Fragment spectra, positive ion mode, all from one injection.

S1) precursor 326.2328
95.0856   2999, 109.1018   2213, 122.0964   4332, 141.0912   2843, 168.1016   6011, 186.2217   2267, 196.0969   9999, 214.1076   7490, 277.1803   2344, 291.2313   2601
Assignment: Likely formula C18H31NO4 ([M+H]+, ion C18H32NO4+). Retention time: 624 s.
Peak assignments: 95.0856 C7H11+; 109.1018 C8H13+; 122.0964 C8H12N+; 141.0912 C8H13O2+; 168.1016 C9H14NO2+; 186.2217 C12H28N+; 196.0969 C10H14NO3+; 214.1076 C10H16NO4+; 277.1803 C17H25O3+

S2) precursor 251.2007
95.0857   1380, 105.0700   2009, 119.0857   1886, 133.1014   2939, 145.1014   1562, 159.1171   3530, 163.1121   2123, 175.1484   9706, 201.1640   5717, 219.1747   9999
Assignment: Ion formula C16H27O2+; adduct and structure open. Retention time: 626 s.
Peak assignments: 95.0857 C7H11+; 105.0700 C8H9+; 119.0857 C9H11+; 133.1014 C10H13+; 163.1121 C11H15O+; 175.1484 C13H19+; 201.1640 C15H21+; 219.1747 C15H23O+

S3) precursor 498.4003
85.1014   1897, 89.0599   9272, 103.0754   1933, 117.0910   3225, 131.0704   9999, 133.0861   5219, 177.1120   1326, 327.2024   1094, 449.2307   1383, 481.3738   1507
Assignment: Likely formula C25H52O8 ([M+NH4]+, ion C25H56NO8+). Class: Organooxygen compounds. Retention time: 629 s.
Structure candidates for C25H52O8 [M+NH4]+, most likely first: CCCCCCCCCCCOCCOCCOCCOCCOCCOCCOCCO: 29%; something else: 71%
Peak assignments: 85.1014 C6H13+; 89.0599 C4H9O2+; 103.0754 C5H11O2+; 117.0910 C6H13O2+; 131.0704 C6H11O3+; 133.0861 C6H13O3+; 177.1120 C8H17O4+; 327.2024 C14H31O8+; 481.3738 C25H53O8+

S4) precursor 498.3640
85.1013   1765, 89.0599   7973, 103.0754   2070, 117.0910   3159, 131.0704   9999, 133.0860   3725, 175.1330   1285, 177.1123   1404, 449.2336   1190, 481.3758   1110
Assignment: Likely formula C24H48O9 ([M+NH4]+, ion C24H52NO9+). Retention time: 629 s.
Peak assignments: 85.1013 C6H13+; 89.0599 C4H9O2+; 103.0754 C5H11O2+; 117.0910 C6H13O2+; 131.0704 C6H11O3+; 133.0860 C6H13O3+; 175.1330 C9H19O3+; 177.1123 C8H17O4+

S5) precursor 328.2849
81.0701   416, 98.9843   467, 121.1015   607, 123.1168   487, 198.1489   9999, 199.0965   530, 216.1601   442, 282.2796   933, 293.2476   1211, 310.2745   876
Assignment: Ion formula C19H38NO3+; adduct and structure open. Retention time: 632 s.
Peak assignments: 81.0701 C6H9+; 121.1015 C9H13+; 123.1168 C9H15+; 198.1489 C11H20NO2+; 216.1601 C11H22NO3+; 282.2796 C18H36NO+; 293.2476 C19H33O2+; 310.2745 C19H36NO2+

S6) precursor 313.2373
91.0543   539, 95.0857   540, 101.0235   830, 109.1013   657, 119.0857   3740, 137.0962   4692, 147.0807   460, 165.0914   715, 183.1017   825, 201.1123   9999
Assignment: Likely formula C18H32O4 ([M+H]+, ion C18H33O4+). Retention time: 636 s.
Peak assignments: 91.0543 C7H7+; 95.0857 C7H11+; 101.0235 C4H5O3+; 109.1013 C8H13+; 119.0857 C9H11+; 137.0962 C9H13O+; 147.0807 C10H11O+; 165.0914 C10H13O2+; 183.1017 C10H15O3+; 201.1123 C10H17O4+

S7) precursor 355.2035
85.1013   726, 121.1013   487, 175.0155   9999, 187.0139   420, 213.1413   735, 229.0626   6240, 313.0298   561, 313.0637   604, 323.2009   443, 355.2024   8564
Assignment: Likely formula C19H31O4P ([M+H]+, ion C19H32O4P+). Class: Organic phosphoric acids and derivatives. Retention time: 640 s.
Peak assignments: 85.1013 C6H13+; 121.1013 C9H13+; 175.0155 C6H8O4P+; 229.0626 C10H14O4P+; 355.2024 C19H32O4P+ precursor

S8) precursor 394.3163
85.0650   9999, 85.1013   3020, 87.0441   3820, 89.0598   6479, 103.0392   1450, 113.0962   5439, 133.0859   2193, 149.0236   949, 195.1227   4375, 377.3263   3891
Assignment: Likely formula C20H40O6 ([M+NH4]+, ion C20H44NO6+). Retention time: 644 s.
Peak assignments: 85.0650 C5H9O+; 85.1013 C6H13+; 87.0441 C4H7O2+; 89.0598 C4H9O2+; 103.0392 C4H7O3+; 113.0962 C7H13O+; 133.0859 C6H13O3+; 195.1227 C8H19O5+

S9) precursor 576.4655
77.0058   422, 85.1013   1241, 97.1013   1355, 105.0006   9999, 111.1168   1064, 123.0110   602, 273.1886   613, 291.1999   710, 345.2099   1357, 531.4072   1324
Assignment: Likely formula C32H62O5S ([M+NH4]+, ion C32H66NO5S+). Class: Carboxylic acids and derivatives. Retention time: 646 s.
Peak assignments: 77.0058 C2H5OS+; 85.1013 C6H13+; 97.1013 C7H13+; 105.0006 C3H5O2S+; 111.1168 C8H15+; 123.0110 C3H7O3S+; 273.1886 C15H29O2S+; 291.1999 C15H31O3S+; 531.4072 C30H59O5S+

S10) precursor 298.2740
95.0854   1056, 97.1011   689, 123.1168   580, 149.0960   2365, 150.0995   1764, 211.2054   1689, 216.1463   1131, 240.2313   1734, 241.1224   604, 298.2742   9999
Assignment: Ion formula C18H36NO2+; adduct and structure open. Retention time: 651 s.
Peak assignments: 95.0854 C7H11+; 97.1011 C7H13+; 123.1168 C9H15+; 149.0960 C10H13O+; 211.2054 C14H27O+; 298.2742 C18H36NO2+ precursor

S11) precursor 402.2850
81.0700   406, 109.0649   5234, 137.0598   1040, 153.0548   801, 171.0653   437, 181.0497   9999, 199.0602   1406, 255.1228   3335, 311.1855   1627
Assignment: Likely formula C21H36O6 ([M+NH4]+, ion C21H40NO6+). Retention time: 656 s.
Structure candidates for C21H36O6 [M+NH4]+, most likely first: tributyl cyclohexane-1,2,4-tricarboxylate, CCCCOC(=O)C1CCC(C(=O)OCCCC)C(C(=O)OCCCC)C1: 22%; tributyl cyclohexane-1,2,3-tricarboxylate, CCCCOC(=O)C1CCCC(C(=O)OCCCC)C1C(=O)OCCCC: 13%; tributyl cyclohexane-1,3,5-tricarboxylate, CCCCOC(=O)C1CC(C(=O)OCCCC)CC(C(=O)OCCCC)C1: 11%; tris(2-methylpropyl) cyclohexane-1,2,3-tricarboxylate, CC(C)COC(=O)C1CCCC(C(=O)OCC(C)C)C1C(=O)OCC(C)C: 9%; tris(2-methylpropyl) cyclohexane-1,3,5-tricarboxylate, CC(C)COC(=O)C1CC(C(=O)OCC(C)C)CC(C(=O)OCC(C)C)C1: 7%; something else: 38%
Peak assignments: 81.0700 C6H9+; 109.0649 C7H9O+; 137.0598 C8H9O2+; 153.0548 C8H9O3+; 171.0653 C8H11O4+; 181.0497 C9H9O4+; 199.0602 C9H11O5+

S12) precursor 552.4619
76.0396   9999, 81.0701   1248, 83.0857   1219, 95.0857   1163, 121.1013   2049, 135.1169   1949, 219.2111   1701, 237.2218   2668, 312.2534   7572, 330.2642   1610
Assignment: Ion formula C33H62NO5+; adduct and structure open. Class: Carboxylic acids and derivatives. Retention time: 679 s.
Peak assignments: 76.0396 C2H6NO2+; 81.0701 C6H9+; 83.0857 C6H11+; 95.0857 C7H11+; 121.1013 C9H13+; 135.1169 C10H15+; 219.2111 C16H27+; 237.2218 C16H29O+; 312.2534 C18H34NO3+; 330.2642 C18H36NO4+

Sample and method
Source given for the study: Ocean Environmental Samples
Mass spectrometer: Q Exactive
This injection: method: Q Exactive
Project: 220420 EcoHABMBARI0421 EnvMetabOrbi
Keywords: Ocean
